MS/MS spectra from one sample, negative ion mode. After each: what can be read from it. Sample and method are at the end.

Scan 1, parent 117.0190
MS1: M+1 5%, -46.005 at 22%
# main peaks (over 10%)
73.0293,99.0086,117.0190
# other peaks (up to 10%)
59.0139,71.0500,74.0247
Ion formula C4H5O4-; adduct and structure open. Estimated probability 1.00. Elutes at 224 s. CE 30.
Peak assignments: 59.0139: C2H3O2- | 73.0293: C3H5O2- | 99.0086: C4H3O3- | 117.0190: C4H5O4- (precursor)

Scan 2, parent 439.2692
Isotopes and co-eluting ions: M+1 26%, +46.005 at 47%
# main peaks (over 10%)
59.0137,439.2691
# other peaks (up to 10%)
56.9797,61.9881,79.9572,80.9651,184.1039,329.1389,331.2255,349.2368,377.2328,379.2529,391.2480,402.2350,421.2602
Ion formula C24H39O7-; adduct and structure open. Estimated probability 0.99. Elutes at 225 s. CE 30.
Peak assignments: 59.0137: C2H3O2- | 349.2368: C21H33O4- | 377.2328: C22H33O5- | 391.2480: C23H35O5- | 439.2691: C24H39O7- (precursor)

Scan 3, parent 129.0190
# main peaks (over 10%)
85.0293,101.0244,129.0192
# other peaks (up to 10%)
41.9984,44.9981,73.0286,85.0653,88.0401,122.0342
Likely formula C5H6O4 ([M-H]-, ion C5H5O4-). Estimated probability 0.97. Elutes at 224 s. CE 30.
Peak assignments: 44.9981: CHO2- | 85.0293: C4H5O2- | 101.0244: C4H5O3- | 129.0192: C5H5O4- (precursor)
Structure candidates for C5H6O4 [M-H]-, most likely first: Citraconic acid, CC(=CC(=O)O)C(=O)O 0.33 | 2-methyl-3,4-dioxobutanoic acid, CC(C(=O)O)C(=O)C=O 0.07 | O=C1CCC(C(=O)O)O1 0.04 | 2,5-dioxopentanoic acid, O=CCCC(=O)C(=O)O 0.04 | something else 0.52

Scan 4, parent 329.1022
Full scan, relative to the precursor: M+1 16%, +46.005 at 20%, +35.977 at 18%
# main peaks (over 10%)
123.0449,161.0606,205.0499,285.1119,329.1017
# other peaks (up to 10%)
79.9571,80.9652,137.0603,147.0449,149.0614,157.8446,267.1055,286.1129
Ion formula C18H17O6-; adduct and structure open. Estimated probability 1.00. Elutes at 228 s. CE 30.
Peak assignments: 123.0449: C7H7O2- | 137.0603: C8H9O2- | 147.0449: C9H7O2- | 161.0606: C10H9O2- | 205.0499: C11H9O4- | 285.1119: C17H17O4- | 329.1017: C18H17O6- (precursor)

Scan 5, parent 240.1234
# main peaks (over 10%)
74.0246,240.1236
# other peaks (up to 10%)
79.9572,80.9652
Likely formula C12H19NO4 ([M-H]-, ion C12H18NO4-). Class: Carboxylic acids and derivatives. Estimated probability 0.98. Elutes at 228 s. CE 30.
Peak assignments: 74.0246: C2H4NO2- | 240.1236: C12H18NO4- (precursor)

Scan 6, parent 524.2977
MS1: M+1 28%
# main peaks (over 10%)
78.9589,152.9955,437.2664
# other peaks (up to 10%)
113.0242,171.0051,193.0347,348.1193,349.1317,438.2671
[M-H]- of LPS 18:0, C24H48NO9P; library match, given at the level the spectrum supports. Branching and the place of the chain on the backbone are not determined. Elutes at 228 s. CE 30.
Peak assignments: 78.9589: O3P- | 152.9955: C3H6O5P- | 171.0051: C3H8O6P- | 437.2664: C21H42O7P-

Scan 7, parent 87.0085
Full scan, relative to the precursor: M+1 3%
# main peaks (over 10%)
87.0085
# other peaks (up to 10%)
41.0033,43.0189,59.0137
Ion formula C3H3O3-; adduct and structure open. Estimated probability 1.00. Elutes at 226 s. CE 30.
Peak assignments: 41.0033: C2HO- | 43.0189: C2H3O- | 59.0137: C2H3O2- | 87.0085: C3H3O3- (precursor)

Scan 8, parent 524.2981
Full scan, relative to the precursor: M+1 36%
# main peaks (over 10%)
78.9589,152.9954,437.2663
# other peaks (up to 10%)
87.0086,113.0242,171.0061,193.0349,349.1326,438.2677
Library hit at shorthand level: LPS 18:0 | C24H48NO9P | [M-H]-. Elutes at 224 s. CE 30.
Peak assignments: 78.9589: O3P- | 152.9954: C3H6O5P- | 171.0061: C3H8O6P- | 437.2663: C21H42O7P-

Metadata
Organism or sample type: Mus musculus
Instrument: Thermo Orbitrap Exploris 120
Study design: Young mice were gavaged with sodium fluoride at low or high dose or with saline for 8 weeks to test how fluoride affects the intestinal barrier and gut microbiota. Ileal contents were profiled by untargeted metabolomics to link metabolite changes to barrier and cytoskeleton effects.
This injection: material: ileal contents; treatment: sodium fluoride (gavage); strain: C57BL/6J; dose: 12 mg/kg; extract: 80% methanol-water; time: 8 weeks
Title: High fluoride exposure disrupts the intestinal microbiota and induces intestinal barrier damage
